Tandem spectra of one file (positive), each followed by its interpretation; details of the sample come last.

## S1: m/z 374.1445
strong (>30%): 85.028 [C4H5O2+] 91.054 [C7H7+] 105.018 [C3H5O4+] 127.038 [C6H7O3+]
medium (5-30%): 81.033 [C5H5O+] 87.007 [C3H3O3+] 97.028 [C5H5O2+] 99.044 [C5H7O2+] 109.028 [C6H5O2+] 129.018 [C5H5O4+] 132.101 145.049 [C6H9O4+] 151.038 [C8H7O3+] 159.028 [C6H7O5+] 202.057 264.034 [C8H10NO9+] 265.966 325.755
Annotation: Composition C16H24NO9+; not identified further. Confidence 1.00. RT 551 s.

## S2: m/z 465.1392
strong (>30%): 121.028 [C7H5O2+]
medium (5-30%): 285.075 [C16H13O5+] 303.049 [C15H11O7+]
weak (<5%): 175.074 270.052 303.084 306.666
Annotation: C22H25O11+; most likely C22H24O11 as [M+H]+. No structure assigned. Confidence 0.91. RT 554 s.

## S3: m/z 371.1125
strong (>30%): 293.081 [C18H13O4+ loss of C2H6O3]
medium (5-30%): 167.069 [C9H11O3+] 321.075 [C19H13O5+ loss of CH6O2] 339.087 343.095
weak (<5%): 151.038 175.075 187.075 [C12H11O2+] 249.090 281.119 293.118
Annotation: C20H19O7+; most likely C20H18O7 as [M+H]+. No structure assigned. Confidence 0.85. RT 560 s.

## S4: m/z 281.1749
strong (>30%): 109.064 [C7H9O+] 137.059 [C8H9O2+] 155.070 [C8H11O3+]
medium (5-30%): 81.069 [C6H9+] 90.947 91.054 [C7H7+] 93.033 [C6H5O+] 93.070 [C7H9+] 95.049 [C6H7O+] 113.059 [C6H9O2+] 119.085 [C9H11+] 133.101 [C10H13+] 142.854 151.074 [C9H11O2+] 161.096 [C11H13O+]
weak (<5%): 197.135
Annotation: C16H25O4+; most likely C16H24O4 as [M+H]+. No structure assigned. Confidence 0.93. RT 558 s.

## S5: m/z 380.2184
strong (>30%): 187.144 [C9H19N2O2+]
medium (5-30%): 86.096 [C5H12N+] 101.071 [C4H9N2O+] 120.080 [C8H10N+] 143.118 [C7H15N2O+] 221.128 [C12H17N2O2+] 312.372 377.286
weak (<5%): 142.122 [C8H16NO+]
Annotation: C19H30N3O5+; most likely C19H29N3O5 as [M+H]+. No structure assigned. Confidence 0.96. RT 550 s.
Candidates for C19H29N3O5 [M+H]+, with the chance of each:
Thr-Ile-Phe, CCC(C)C(NC(=O)C(N)C(C)O)C(=O)NC(Cc1ccccc1)C(=O)O: 0.44
Thr-Leu-Phe, CC(C)CC(NC(=O)C(N)C(C)O)C(=O)NC(Cc1ccccc1)C(=O)O: 0.07
something else: 0.49

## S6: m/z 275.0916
strong (>30%): 139.039 [C7H7O3+]
medium (5-30%): 103.054 [C8H7+] 149.059 [C9H9O2+] 163.076 [C10H11O2+]
weak (<5%): 159.966
Annotation: C15H15O5+; most likely C15H14O5 as [M+H]+. No structure assigned. Confidence 0.99. RT 547 s.
Candidates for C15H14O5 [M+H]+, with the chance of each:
Luteoliflavan, Oc1cc(O)c2c(c1)OC(c1ccc(O)c(O)c1)CC2: 0.12
Afzelechin, Oc1ccc(C2Oc3cc(O)cc(O)c3CC2O)cc1: 0.12
something else: 0.76

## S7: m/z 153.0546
strong (>30%): 110.036 [C6H6O2+•] 125.059 [C7H9O2+ loss of CO] 153.054 [precursor]
medium (5-30%): 82.041 83.013 [C4H3O2+ loss of C4H6O] 83.048 [C5H7O+ loss of C3H2O2] 91.054 [C7H7+ loss of CH2O3] 93.033 [C6H5O+ loss of C2H4O2] 93.069 95.049 [C6H7O+ loss of C2H2O2] 97.028 [C5H5O2+ loss of C3H4O] 97.065 [C6H9O+ loss of C2O2] 107.049 [C7H7O+ loss of CH2O2] 111.044 [C6H7O2+ loss of C2H2O]
weak (<5%): 94.041
Annotation: Composition C8H9O3+; not identified further. Confidence 1.00. RT 562 s.

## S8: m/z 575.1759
strong (>30%): 107.049 [C7H7O+] 173.059 [C11H9O2+] 197.059 [C13H9O2+] 215.070 [C13H11O3+]
medium (5-30%): 127.039 [C6H7O3+] 131.049 [C9H7O+] 147.043 [C9H7O2+] 149.059 [C9H9O2+] 171.044 [C11H7O2+] 187.075 [C12H11O2+] 203.071 233.081 [C13H13O4+] 237.076 [C12H13O5+] 243.066 261.076
weak (<5%): 85.028 [C4H5O2+] 169.064 [C12H9O+] 321.111 [C20H17O4+]
Annotation: Composition C28H31O13+; not identified further. Confidence 0.96. RT 561 s.

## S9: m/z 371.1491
strong (>30%): 167.070 [C9H11O3+]
medium (5-30%): 107.049 [C7H7O+] 129.070 [C10H9+] 159.080 [C11H11O+] 161.060 [C10H9O2+] 175.075 [C11H11O2+] 187.075 [C12H11O2+] 199.075 [C13H11O2+] 221.096 [C16H13O+] 233.096 [C17H13O+] 249.091 [C17H13O2+] 261.091 [C18H13O2+] 277.086 [C18H13O3+ loss of C3H10O3] 278.093 281.117 [C18H17O3+ loss of C3H6O3] 289.085 [C19H13O3+ loss of C2H10O3] 293.080 [C18H13O4+ loss of C3H10O2] 309.111 [C19H17O4+ loss of C2H6O2]
Annotation: Tentative composition C21H23O6+. Confidence 0.88. RT 561 s.

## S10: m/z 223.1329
strong (>30%): 133.101 [C10H13+ loss of C3H6O3]
medium (5-30%): 91.054 [C7H7+] 93.069 [C7H9+] 105.069 [C8H9+] 107.085 [C8H11+] 131.085 [C10H11+ loss of C3H8O3] 135.116 [C10H15+ loss of C3H4O3] 145.101 [C11H13+ loss of C2H6O3] 149.059 [C9H9O2+ loss of C4H10O] 159.116 [C12H15+ loss of CH2O2 + H2O] 187.111 [C13H15O+ loss of 2 H2O]
weak (<5%): 117.069 119.085 121.065 131.049 177.127
Annotation: Composition C13H19O3+; not identified further. Confidence 1.00. RT 546 s.

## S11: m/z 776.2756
strong (>30%): 121.028 [C7H5O2+] 177.054 [C10H9O3+] 205.049 [C11H9O4+] 223.060 [C11H11O5+]
medium (5-30%): 149.059 [C9H9O2+] 155.070 [C8H11O3+] 163.038 [C9H7O3+] 176.046 182.093 [C10H14O3+•] 191.070 [C11H11O3+] 206.057 [C11H10O4+•] 207.065 [C11H11O4+] 209.081 [C11H13O4+] 315.087 343.086 [C11H19O12+] 367.100 [C17H19O9+] 385.128 [C21H21O7+] 505.133 [C24H25O12+]
Annotation: C37H46NO17+; most likely C37H42O17 as [M+NH4]+. No structure assigned. Confidence 0.93. RT 547 s.

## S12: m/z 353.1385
strong (>30%): 167.070 [C9H11O3+] 191.070 [C11H11O3+] 199.075 [C13H11O2+] 233.096 [C17H13O+] 261.091 [C18H13O2+ loss of C3H8O3] 278.094 [C18H14O3+•] 289.086 [C19H13O3+ loss of C2H8O2] 290.094 293.117 [C19H17O3+ loss of C2H4O2] 306.088 [C19H14O4+•] 321.112
medium (5-30%): 107.049 [C7H7O+] 131.049 [C9H7O+] 221.117 [C13H17O3+] 257.060 260.083 [C18H12O2+•] 274.062 [C18H10O3+•] 307.097
Annotation: Composition C21H21O5+; not identified further. Confidence 1.00. RT 562 s.

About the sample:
Source: Sorghum bicolor
Acquired on: Orbitrap Fusion
Study design: Sorghum root metabolomics in response to colonization by arbuscular mycorrhizal fungi. Two sorghum accessions were inoculated with different mycorrhizal species or a mixture, and compared with non-inoculated roots.
Method: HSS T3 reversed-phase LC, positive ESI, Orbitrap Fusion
Strain: accession PI56
Material: root
Project: Sorghum Root Metabolomics
Keywords: Sorghum, root, plant
Repository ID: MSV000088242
